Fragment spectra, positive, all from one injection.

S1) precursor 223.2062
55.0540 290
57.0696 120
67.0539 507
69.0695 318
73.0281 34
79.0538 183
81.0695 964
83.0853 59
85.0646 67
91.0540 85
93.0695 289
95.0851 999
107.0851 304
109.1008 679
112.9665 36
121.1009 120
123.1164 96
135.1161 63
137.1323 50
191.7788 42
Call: Composition C15H27O+; not identified further. Estimated probability 1.00. Retention time: 713 s.

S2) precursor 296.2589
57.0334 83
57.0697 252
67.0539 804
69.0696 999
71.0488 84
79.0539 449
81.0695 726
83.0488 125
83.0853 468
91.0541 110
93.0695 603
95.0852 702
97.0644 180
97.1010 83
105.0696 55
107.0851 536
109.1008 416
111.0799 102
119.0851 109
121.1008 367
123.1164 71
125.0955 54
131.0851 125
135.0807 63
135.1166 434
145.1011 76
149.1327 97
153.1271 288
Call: Composition C18H34NO2+; not identified further. Estimated probability 1.00. Retention time: 715 s.

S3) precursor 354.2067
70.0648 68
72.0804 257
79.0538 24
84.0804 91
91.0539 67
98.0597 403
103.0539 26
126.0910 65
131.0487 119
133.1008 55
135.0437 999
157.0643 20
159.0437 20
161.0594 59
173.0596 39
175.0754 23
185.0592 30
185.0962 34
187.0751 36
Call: Composition C22H28NO3+; not identified further. Estimated probability 1.00. Retention time: 719 s.

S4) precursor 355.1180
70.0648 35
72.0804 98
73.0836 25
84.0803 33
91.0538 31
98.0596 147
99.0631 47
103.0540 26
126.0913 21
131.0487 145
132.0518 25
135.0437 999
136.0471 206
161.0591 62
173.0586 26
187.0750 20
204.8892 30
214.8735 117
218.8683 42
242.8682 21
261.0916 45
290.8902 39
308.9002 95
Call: Ion C20H19O6+, likely [M+H]+ of C20H18O6; structure open. Estimated probability 0.96. Retention time: 719 s.
Candidates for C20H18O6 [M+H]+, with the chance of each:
  Hinokinin, O=C1OCC(Cc2ccc3c(c2)OCO3)C1Cc1ccc2c(c1)OCO2: 58%
  other: 42%

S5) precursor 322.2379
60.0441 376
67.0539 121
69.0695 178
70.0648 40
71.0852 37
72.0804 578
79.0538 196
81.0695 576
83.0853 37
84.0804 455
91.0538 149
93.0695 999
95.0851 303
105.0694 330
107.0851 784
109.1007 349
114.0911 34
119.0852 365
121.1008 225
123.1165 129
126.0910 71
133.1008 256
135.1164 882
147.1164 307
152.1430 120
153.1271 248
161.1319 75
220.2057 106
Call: Composition C19H32NO3+; not identified further. Estimated probability 1.00. Retention time: 720 s.

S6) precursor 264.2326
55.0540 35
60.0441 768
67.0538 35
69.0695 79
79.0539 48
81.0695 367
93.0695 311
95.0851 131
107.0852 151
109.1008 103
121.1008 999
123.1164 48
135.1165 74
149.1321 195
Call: Composition C17H30NO+; not identified further. Likely class: Prenol lipids. Estimated probability 1.00. Retention time: 723 s.

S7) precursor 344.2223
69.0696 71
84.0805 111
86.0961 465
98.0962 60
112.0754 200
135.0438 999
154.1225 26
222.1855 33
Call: Neutral formula C21H29NO3 ([M+H]+); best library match Piperolein B, SMILES O=C(CCCCCCC=Cc1ccc2c(c1)OCO2)N1CCCCC1. Regioisomers cannot be ruled out by MS2. Retention time: 737 s.

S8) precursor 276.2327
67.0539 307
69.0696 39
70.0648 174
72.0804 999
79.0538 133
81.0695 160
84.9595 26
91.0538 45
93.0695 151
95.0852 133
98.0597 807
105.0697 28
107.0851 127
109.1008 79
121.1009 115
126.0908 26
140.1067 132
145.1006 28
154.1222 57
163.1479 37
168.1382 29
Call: Composition C18H30NO+; not identified further. Likely class: Pyrrolidines. Estimated probability 0.95. Retention time: 741 s.

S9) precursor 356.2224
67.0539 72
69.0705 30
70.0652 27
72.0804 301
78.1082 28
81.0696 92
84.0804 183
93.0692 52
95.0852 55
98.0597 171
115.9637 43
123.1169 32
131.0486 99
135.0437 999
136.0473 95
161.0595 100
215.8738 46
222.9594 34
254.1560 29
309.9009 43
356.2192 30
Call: Composition C22H30NO3+; not identified further. Likely class: Benzodioxoles. Estimated probability 1.00. Retention time: 744 s.

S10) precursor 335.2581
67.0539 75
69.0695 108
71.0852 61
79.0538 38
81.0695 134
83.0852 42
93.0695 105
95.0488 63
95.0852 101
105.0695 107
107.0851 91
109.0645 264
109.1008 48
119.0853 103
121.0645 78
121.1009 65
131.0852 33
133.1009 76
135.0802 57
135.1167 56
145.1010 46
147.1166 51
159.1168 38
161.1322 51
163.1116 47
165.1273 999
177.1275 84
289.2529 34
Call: Ion C21H35O3+, likely [M+H]+ of C21H34O3; structure open. Estimated probability 0.80. Retention time: 752 s.

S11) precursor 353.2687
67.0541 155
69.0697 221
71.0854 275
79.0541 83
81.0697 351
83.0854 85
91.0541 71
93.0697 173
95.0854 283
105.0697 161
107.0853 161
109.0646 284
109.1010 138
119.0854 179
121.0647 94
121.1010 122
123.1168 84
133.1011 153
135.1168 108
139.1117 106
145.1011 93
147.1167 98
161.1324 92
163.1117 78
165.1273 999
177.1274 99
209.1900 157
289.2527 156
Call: Ion C21H37O4+, likely [M+H]+ of C21H36O4; structure open. Estimated probability 0.95. Retention time: 752 s.

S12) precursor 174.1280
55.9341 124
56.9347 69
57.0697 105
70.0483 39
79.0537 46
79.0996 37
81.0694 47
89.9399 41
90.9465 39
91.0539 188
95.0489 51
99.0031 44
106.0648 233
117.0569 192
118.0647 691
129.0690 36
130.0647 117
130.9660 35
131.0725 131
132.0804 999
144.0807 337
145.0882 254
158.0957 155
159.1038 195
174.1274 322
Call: Ion C12H16N+, likely [M+H]+ of C12H15N; structure open. Estimated probability 0.79. Retention time: 759 s.
Candidates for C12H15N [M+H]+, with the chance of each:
  2,2,4-Trimethyl-1,2-dihydroquinoline, CC1=CC(C)(C)Nc2ccccc21: 45%
  2,2,3-trimethyl-1H-quinoline, CC1=Cc2ccccc2NC1(C)C: 6%
  other: 49%

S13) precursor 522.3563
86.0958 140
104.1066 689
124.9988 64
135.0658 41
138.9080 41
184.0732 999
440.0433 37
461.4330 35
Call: Level 3: LPC 18:1 | C26H52NO7P | [M+H]+. The chain is known only by its carbons and double bonds. Retention time: 764 s.

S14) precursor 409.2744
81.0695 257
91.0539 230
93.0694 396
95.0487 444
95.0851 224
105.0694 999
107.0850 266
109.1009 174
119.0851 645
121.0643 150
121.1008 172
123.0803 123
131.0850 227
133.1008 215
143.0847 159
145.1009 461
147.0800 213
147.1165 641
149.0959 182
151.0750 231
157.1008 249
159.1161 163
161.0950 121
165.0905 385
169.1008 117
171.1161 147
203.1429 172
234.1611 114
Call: Ion C27H37O3+, likely [M+H]+ of C27H36O3; structure open. Estimated probability 0.80. Retention time: 776 s.
Candidates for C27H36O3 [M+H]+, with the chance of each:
  Apo-10'-violaxanthal, CC(C=CC=O)=CC=CC=C(C)C=CC=C(C)C=CC12OC1(C)CC(O)CC2(C)C: 23%
  CC(C=CC=O)=CC=CC=C(C)C=CC=C(C)C1C=C2C(C)(C)CC(O)CC2(C)O1 (in silico): 5%
  CC(=O)CCCC(C)(C)C(=O)C=CC(C)=CC=CC(C)=CC=CC=C(C)C=CC=O: 3%
  other: 69%

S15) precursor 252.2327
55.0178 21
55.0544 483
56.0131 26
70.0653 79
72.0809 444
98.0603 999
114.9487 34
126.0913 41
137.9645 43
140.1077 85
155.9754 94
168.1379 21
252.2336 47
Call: Composition C16H30NO+; not identified further. Estimated probability 1.00. Retention time: 778 s.

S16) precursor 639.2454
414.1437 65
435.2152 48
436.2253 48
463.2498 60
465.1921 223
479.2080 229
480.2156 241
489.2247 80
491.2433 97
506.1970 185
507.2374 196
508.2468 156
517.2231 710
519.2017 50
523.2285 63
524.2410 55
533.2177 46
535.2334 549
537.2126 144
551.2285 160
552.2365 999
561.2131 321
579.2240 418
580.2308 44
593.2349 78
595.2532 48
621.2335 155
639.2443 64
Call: Ion C35H35N4O8+, likely [M+H]+ of C35H34N4O8; structure open. Likely class: Tetrapyrroles and derivatives. Estimated probability 0.94. Retention time: 794 s.

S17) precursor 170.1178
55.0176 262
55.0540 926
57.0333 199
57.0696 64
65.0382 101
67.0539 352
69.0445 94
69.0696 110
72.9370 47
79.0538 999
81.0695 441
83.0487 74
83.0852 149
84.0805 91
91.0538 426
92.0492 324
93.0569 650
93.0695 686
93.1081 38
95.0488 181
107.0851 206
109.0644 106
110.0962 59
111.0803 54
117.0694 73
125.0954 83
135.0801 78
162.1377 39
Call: Composition C9H16NO2+; not identified further. Estimated probability 0.99. Retention time: 795 s.
Candidates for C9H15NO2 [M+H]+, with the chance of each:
  azecane-2,10-dione, O=C1CCCCCCCC(=O)N1: 10%
  other: 90%

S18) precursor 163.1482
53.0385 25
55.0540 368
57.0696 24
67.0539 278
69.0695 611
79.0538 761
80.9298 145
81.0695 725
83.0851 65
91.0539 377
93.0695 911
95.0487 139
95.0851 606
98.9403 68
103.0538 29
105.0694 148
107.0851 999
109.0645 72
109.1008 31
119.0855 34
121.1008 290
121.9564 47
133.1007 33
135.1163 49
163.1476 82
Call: Composition C12H19+; not identified further. Estimated probability 1.00. Retention time: 795 s.

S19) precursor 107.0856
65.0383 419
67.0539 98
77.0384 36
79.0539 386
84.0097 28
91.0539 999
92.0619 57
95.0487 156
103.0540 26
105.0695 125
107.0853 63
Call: Composition C8H11+; not identified further. Estimated probability 1.00. Possibly an in-source product of S17. Retention time: 795 s.

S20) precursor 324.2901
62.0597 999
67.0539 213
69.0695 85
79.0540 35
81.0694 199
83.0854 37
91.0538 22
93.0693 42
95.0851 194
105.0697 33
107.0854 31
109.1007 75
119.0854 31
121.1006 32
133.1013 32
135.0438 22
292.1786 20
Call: Lipid NAE 18:2 (C20H37NO2, [M+H]+); chains and positions are not fixed. Estimated probability 0.98. Retention time: 802 s.

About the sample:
Sample origin: Piper nigrum
Study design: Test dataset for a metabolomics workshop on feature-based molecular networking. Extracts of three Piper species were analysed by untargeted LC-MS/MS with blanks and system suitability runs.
This injection: method: Orbitrap ID-X, LC-MS/MS
Title: MZmine-GNPS FBMN-IIMN Workshop Prague 2021 Raw and Processeed Data
MassIVE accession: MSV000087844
